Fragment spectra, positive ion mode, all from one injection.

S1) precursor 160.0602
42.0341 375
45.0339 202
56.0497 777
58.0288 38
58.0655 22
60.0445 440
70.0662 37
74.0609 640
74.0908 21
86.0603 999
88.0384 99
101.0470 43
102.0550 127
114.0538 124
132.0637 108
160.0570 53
The ion is C6H10NO4+. Class: Carboxylic acids and derivatives. Observed at 2567 s.
Annotated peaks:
42.0341: C2H4N+
45.0339: C2H5O+
56.0497: C3H6N+
60.0445: C2H6NO+
74.0609: C3H8NO+ (C3H2O3 lost)
86.0603: C4H8NO+ (C2H2O3 lost)
88.0384: C3H6NO2+ (C3H4O2 lost)
102.0550: C4H8NO2+ (C2H2O2 lost)
114.0538: C5H8NO2+ (CH2O2 lost)

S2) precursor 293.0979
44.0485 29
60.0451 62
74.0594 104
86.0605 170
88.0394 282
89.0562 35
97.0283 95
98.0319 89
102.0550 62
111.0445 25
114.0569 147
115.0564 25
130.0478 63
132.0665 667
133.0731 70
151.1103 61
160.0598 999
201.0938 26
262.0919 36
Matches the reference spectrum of EDTA. Formula C10H16N2O8, ion [M+H]+, structure C(=O)(O)CN(CCN(CC(=O)O)CC(=O)O)CC(=O)O. Belongs to Carboxylic acids and derivatives. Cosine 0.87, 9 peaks. Observed at 2596 s.
Annotated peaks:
60.0451: C2H6NO+
74.0594: C3H8NO+
86.0605: C4H8NO+
88.0394: C3H6NO2+
102.0550: C4H8NO2+
132.0665: C5H10NO3+
160.0598: C6H10NO4+ from *CCN(CC(=O)O)CC(=O)O

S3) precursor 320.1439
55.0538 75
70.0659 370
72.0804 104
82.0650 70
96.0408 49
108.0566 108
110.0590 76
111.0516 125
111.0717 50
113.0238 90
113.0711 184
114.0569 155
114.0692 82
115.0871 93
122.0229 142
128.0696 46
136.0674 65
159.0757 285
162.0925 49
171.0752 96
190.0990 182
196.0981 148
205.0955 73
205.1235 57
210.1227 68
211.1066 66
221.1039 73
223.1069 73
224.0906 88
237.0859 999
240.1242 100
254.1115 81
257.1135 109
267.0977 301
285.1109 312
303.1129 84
The ion is C12H22N3O7+. Observed at 2602 s.
Annotated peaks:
55.0538: C4H7+
70.0659: C4H8N+
72.0804: C4H10N+
82.0650: C5H8N+
108.0566: C7H8O+•
110.0590: C6H8NO+
113.0238: C5H5O3+
113.0711: C5H9N2O+
115.0871: C5H11N2O+
122.0229: C6H4NO2+
128.0696: C6H10NO2+
159.0757: C6H11N2O3+
171.0752: C7H11N2O3+
210.1227: C10H16N3O2+
211.1066: C10H15N2O3+
223.1069: C11H15N2O3+ (CH7NO4 lost)
224.0906: C11H14NO4+ (CH8N2O3 lost)
237.0859: C11H13N2O4+ (CH9NO3 lost)
257.1135: C11H17N2O5+ (CH5NO2 lost)
267.0977: C12H15N2O5+ (2 H2O + NH3 lost)

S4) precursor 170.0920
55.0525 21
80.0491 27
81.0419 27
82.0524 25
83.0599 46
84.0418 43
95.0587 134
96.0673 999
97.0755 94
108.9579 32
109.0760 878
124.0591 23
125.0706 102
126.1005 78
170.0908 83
Putatively 3-methylhistidine (C7H11N3O2, [M+H]+): Cn1cncc1CC(N)C(=O)O Could also be 1-Methyl-L-histidine (Cn1cnc(CC(N)C(=O)O)c1). Class: Carboxylic acids and derivatives. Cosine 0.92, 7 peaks. Observed at 2568 s.
Annotated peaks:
83.0599: C4H7N2+ (C3H5NO2 lost)
97.0755: C5H9N2+ (C2H3NO2 lost)
109.0760: C6H9N2+ (CH3NO2 lost)
125.0706: C6H9N2O+ (CH3NO lost)
170.0908: C7H12N3O2+ (precursor)

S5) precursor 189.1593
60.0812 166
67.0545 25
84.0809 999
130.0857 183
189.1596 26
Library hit: Nepsilon,nepsilon,nepsilon-trimethyllysine; C9H20N2O2; [M+H]+; C[N+](C)(C)CCCCC(N)C(=O)[O-]. Belongs to Organic acids and derivatives > Carboxylic acids and derivatives. Observed at 2585 s.
Annotated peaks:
60.0812: C3H10N+ protonated trimethylamine
67.0545: C5H7+
84.0809: C5H10N+
130.0857: C6H12NO2+ (C3H9N lost)
189.1596: C9H21N2O2+ (precursor)

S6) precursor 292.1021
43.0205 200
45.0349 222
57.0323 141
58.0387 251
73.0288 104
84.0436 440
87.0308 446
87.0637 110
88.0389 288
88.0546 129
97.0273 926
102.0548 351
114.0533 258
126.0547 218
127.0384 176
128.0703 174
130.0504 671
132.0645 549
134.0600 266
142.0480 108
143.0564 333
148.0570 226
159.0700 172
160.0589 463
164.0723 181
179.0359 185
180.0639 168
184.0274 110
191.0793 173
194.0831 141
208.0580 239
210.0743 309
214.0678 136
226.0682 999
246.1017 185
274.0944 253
The ion is C11H18NO8+. Class: Carboxylic acids and derivatives. Observed at 2597 s.
Annotated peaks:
73.0288: C3H5O2+
84.0436: C4H6NO+
88.0389: C3H6NO2+
97.0273: C5H5O2+
102.0548: C4H8NO2+
126.0547: C6H8NO2+
127.0384: C6H7O3+
128.0703: C6H10NO2+
130.0504: C5H8NO3+
132.0645: C5H10NO3+
134.0600: C8H8NO+

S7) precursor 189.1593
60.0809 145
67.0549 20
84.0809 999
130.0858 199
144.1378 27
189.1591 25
Neutral formula C9H20N2O2 ([M+H]+); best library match Nepsilon,nepsilon,nepsilon-trimethyllysine, SMILES C[N+](C)(C)CCCCC(N)C(=O)[O-]. (Organic acids and derivatives > Carboxylic acids and derivatives). Observed at 2583 s.
Annotated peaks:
60.0809: C3H10N+ protonated trimethylamine
67.0549: C5H7+
84.0809: C5H10N+
130.0858: C6H12NO2+ (C3H9N lost)
144.1378: C8H18NO+ (CH3NO lost)
189.1591: C9H21N2O2+ (precursor)

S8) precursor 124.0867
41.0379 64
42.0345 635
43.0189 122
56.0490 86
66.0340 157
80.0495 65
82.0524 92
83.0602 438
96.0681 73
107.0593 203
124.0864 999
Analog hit: 2,3,5-Trimethylpyrazine | Cc1cnc(C)c(C)n1 | [M+H]+ | delta +0.9952 | +N -CH. Likely C6H9N3, observed as [M+H]+. The link is tentative. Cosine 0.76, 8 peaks. Observed at 2592 s.
Annotated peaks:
41.0379: C3H5+ (C3H5N3 lost)
42.0345: C2H4N+ (C4H6N2 lost)
56.0490: C3H6N+ (C3H4N2 lost)
66.0340: C4H4N+ (C2H6N2 lost)
80.0495: C5H6N+ (CH4N2 lost)
83.0602: C4H7N2+ (C2H3N lost)
107.0593: C6H7N2+ (NH3 lost)
124.0864: C6H10N3+ (precursor)

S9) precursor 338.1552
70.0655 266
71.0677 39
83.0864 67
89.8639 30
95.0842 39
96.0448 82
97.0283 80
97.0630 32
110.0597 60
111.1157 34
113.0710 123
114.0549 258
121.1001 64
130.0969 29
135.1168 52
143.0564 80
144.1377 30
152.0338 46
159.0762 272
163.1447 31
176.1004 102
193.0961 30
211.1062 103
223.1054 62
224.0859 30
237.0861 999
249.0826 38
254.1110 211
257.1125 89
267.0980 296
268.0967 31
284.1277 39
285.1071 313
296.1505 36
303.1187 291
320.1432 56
C12H24N3O8+; most likely C12H23N3O8 as [M+H]+. No structure assigned. Observed at 2581 s.
Ranked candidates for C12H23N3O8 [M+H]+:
NC(=O)NCCCC(NCC(=O)C(O)C(O)C(O)CO)C(=O)O (in silico) 0.12
NC(=O)NCCCC(NCC1(O)OC(CO)C(O)C1O)C(=O)O (in silico) 0.03
none of these 0.85
Annotated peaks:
70.0655: C4H8N+
83.0864: C6H11+
96.0448: C5H6NO+
97.0283: C5H5O2+
110.0597: C6H8NO+
113.0710: C5H9N2O+
114.0549: C5H8NO2+
121.1001: C9H13+
135.1168: C10H15+
152.0338: C7H6NO3+
159.0762: C6H11N2O3+
237.0861: C11H13N2O4+
257.1125: C11H17N2O5+ (CH7NO3 lost)
267.0980: C12H15N2O5+ (H9NO3 lost)
285.1071: C12H17N2O6+ (2 H2O + NH3 lost)
303.1187: C12H19N2O7+ (H2O + NH3 lost)
320.1432: C12H22N3O7+ (H2O lost)

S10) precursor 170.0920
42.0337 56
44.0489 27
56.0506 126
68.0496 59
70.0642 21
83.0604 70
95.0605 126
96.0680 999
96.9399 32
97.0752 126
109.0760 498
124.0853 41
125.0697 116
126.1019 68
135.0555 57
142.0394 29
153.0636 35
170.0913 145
Putatively 3-methylhistidine (C7H11N3O2, [M+H]+): Cn1cncc1CC(N)C(=O)O The isomer 1-Methyl-L-histidine (Cn1cnc(CC(N)C(=O)O)c1) fits about as well. Compound class: Organic acids and derivatives > Carboxylic acids and derivatives. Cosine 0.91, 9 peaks. Observed at 2566 s.
Annotated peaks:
68.0496: C4H6N+
83.0604: C4H7N2+ (C3H5NO2 lost)
95.0605: C5H7N2+ (C2H5NO2 lost)
97.0752: C5H9N2+ (C2H3NO2 lost)
109.0760: C6H9N2+ (CH3NO2 lost)
126.1019: C6H12N3+ (CO2 lost)
170.0913: C7H12N3O2+ (precursor)

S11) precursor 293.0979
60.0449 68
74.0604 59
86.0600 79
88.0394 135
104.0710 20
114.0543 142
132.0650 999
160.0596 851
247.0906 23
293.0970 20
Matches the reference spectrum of EDTA. Formula C10H16N2O8, ion [M+H]+, structure C(C(=O)O)N(CCN(CC(=O)O)CC(=O)O)CC(=O)O. (Organic acids and derivatives / Carboxylic acids and derivatives). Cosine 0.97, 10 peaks. Observed at 2564 s.
Annotated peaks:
60.0449: C2H6NO+
74.0604: C3H8NO+
86.0600: C4H8NO+
88.0394: C3H6NO2+
104.0710: C4H10NO2+
114.0543: C5H8NO2+
132.0650: C5H10NO3+
160.0596: C6H10NO4+ from *CCN(CC(=O)O)CC(=O)O
293.0970: C10H17N2O8+ (precursor)

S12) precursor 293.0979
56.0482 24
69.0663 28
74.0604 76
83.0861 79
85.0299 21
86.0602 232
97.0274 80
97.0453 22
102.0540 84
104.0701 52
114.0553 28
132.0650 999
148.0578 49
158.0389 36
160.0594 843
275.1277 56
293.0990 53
Putatively EDTA (C10H16N2O8, [M+H]+): OC(=O)CN(CCN(CC(=O)O)CC(=O)O)CC(=O)O. (Organic acids and derivatives > Carboxylic acids and derivatives). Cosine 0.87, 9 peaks. Observed at 2597 s.
Annotated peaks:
74.0604: C3H8NO+
86.0602: C4H8NO+
102.0540: C4H8NO2+
104.0701: C4H10NO2+
114.0553: C5H8NO2+
132.0650: C5H10NO3+
160.0594: C6H10NO4+ from *CCN(CC(=O)O)CC(=O)O
293.0990: C10H17N2O8+ (precursor)

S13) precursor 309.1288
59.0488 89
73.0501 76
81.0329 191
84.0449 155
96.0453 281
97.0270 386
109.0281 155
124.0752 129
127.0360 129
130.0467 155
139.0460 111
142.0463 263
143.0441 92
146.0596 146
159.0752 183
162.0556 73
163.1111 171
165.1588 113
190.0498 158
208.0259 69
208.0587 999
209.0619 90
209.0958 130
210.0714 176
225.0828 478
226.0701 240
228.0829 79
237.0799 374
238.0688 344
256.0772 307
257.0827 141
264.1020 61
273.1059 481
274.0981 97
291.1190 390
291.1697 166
C11H21N2O8+; most likely C11H20N2O8 as [M+H]+. No structure assigned. Observed at 2572 s.
Ranked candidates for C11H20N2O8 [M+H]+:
NC(=O)CCC(NCC(=O)C(O)C(O)C(O)CO)C(=O)O 0.44
none of these 0.56
Annotated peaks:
59.0488: C3H7O+
81.0329: C5H5O+
84.0449: C4H6NO+
96.0453: C5H6NO+
109.0281: C6H5O2+
124.0752: C7H10NO+
143.0441: C5H7N2O3+
146.0596: C9H8NO+
162.0556: C9H8NO2+
190.0498: C10H8NO3+
226.0701: C10H12NO5+ (CH9NO3 lost)
291.1190: C11H19N2O7+ (H2O lost)

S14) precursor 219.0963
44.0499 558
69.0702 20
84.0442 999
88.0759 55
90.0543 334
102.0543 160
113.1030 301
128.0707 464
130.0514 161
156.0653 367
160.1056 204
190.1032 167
[M+H]+ of C8H14N2O5. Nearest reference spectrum Gamma-Glutamylalanine, CC(NC(=O)CCC(N)C(=O)O)C(=O)O; the fit is partial, so an isomer is as likely. (Organic acids and derivatives / Carboxylic acids and derivatives). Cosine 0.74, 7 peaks. Observed at 2570 s.
Annotated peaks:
44.0499: C2H6N+
84.0442: C4H6NO+
90.0543: C3H8NO2+
102.0543: C4H8NO2+
128.0707: C6H10NO2+ (C2H5NO3 lost)
156.0653: C7H10NO3+ (CH5NO2 lost)

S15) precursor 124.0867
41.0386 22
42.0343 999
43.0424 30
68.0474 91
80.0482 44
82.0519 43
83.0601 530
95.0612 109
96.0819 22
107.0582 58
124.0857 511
The ion is C6H10N3+. Observed at 2586 s.
Annotated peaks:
42.0343: C2H4N+ (C4H6N2 lost)
83.0601: C4H7N2+ (C2H3N lost)
95.0612: C5H7N2+ (CH3N lost)
124.0857: C6H10N3+ (precursor)

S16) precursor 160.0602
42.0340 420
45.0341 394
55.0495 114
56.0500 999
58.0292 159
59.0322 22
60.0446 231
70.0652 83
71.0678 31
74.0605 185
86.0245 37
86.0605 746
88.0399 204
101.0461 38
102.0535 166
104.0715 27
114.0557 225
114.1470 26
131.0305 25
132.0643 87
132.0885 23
The ion is C6H10NO4+. Class: Carboxylic acids and derivatives. Possibly formed in the source. Observed at 2565 s.
Annotated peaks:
42.0340: C2H4N+
45.0341: C2H5O+
56.0500: C3H6N+
58.0292: C2H4NO+
60.0446: C2H6NO+
70.0652: C4H8N+ (C2H2O4 lost)
74.0605: C3H8NO+ (C3H2O3 lost)
86.0605: C4H8NO+ (C2H2O3 lost)
88.0399: C3H6NO2+ (C3H4O2 lost)
114.0557: C5H8NO2+ (CH2O2 lost)

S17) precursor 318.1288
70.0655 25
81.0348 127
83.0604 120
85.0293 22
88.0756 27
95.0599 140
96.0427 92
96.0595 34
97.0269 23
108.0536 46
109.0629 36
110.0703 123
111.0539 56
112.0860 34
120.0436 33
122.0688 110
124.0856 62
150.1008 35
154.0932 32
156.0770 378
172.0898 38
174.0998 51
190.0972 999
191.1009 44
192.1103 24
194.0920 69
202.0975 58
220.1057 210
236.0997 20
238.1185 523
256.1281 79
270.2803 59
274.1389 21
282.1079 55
C12H20N3O7+; most likely C12H19N3O7 as [M+H]+. No structure assigned. Class: Carboxylic acids and derivatives. Observed at 2587 s.
Ranked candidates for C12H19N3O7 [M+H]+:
<small>D</small>-Fructose-<small>L</small>-histidine, O=C(O)C(Cc1cnc[nH]1)NCC(=O)C(O)C(O)C(O)CO 0.20
N-(1-Deoxy-1-fructosyl)histidine, O=C(O)C(Cc1c[nH]cn1)NCC1(O)OC(CO)C(O)C1O 0.12
O=C(O)C(Cc1cnc[nH]1)NCC1(O)OCC(O)C(O)C1O 0.05
none of these 0.63
Annotated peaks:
83.0604: C4H7N2+
95.0599: C5H7N2+
110.0703: C5H8N3+
156.0770: C6H10N3O2+
190.0972: C10H12N3O+
194.0920: C9H12N3O2+
202.0975: C11H12N3O+
238.1185: C11H16N3O3+ (CH4O4 lost)
256.1281: C11H18N3O4+ (CH2O3 lost)
282.1079: C12H16N3O5+ (2 H2O lost)

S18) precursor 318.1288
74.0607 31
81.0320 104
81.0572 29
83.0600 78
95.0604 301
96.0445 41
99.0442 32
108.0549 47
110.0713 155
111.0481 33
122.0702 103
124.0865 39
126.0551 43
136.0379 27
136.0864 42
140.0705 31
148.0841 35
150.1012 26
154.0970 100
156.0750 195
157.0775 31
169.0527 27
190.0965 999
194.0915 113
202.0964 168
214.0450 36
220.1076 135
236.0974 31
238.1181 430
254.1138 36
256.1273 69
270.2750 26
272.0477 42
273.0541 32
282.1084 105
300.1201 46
C12H20N3O7+; most likely C12H19N3O7 as [M+H]+. No structure assigned. Class: Carboxylic acids and derivatives. Observed at 2589 s.
Ranked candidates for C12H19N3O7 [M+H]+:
<small>D</small>-Fructose-<small>L</small>-histidine, O=C(O)C(Cc1cnc[nH]1)NCC(=O)C(O)C(O)C(O)CO 0.20
N-(1-Deoxy-1-fructosyl)histidine, O=C(O)C(Cc1c[nH]cn1)NCC1(O)OC(CO)C(O)C1O 0.12
O=C(O)C(Cc1cnc[nH]1)NCC1(O)OCC(O)C(O)C1O 0.05
none of these 0.63
Annotated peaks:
81.0320: C3H3N3+•
83.0600: C4H7N2+
95.0604: C5H7N2+
96.0445: C5H6NO+
108.0549: C5H6N3+
110.0713: C5H8N3+
122.0702: C6H8N3+
126.0551: C6H8NO2+
136.0864: C7H10N3+
154.0970: C7H12N3O+
190.0965: C10H12N3O+
194.0915: C9H12N3O2+
202.0964: C11H12N3O+
220.1076: C11H14N3O2+ (CH6O5 lost)
238.1181: C11H16N3O3+ (CH4O4 lost)
256.1273: C11H18N3O4+ (CH2O3 lost)
282.1084: C12H16N3O5+ (2 H2O lost)
300.1201: C12H18N3O6+ (H2O lost)

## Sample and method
Sample origin: Homo sapiens
Mass spectrometer: 6545 Q-TOF LC/MS
This injection: dose: 20 uL injection
Data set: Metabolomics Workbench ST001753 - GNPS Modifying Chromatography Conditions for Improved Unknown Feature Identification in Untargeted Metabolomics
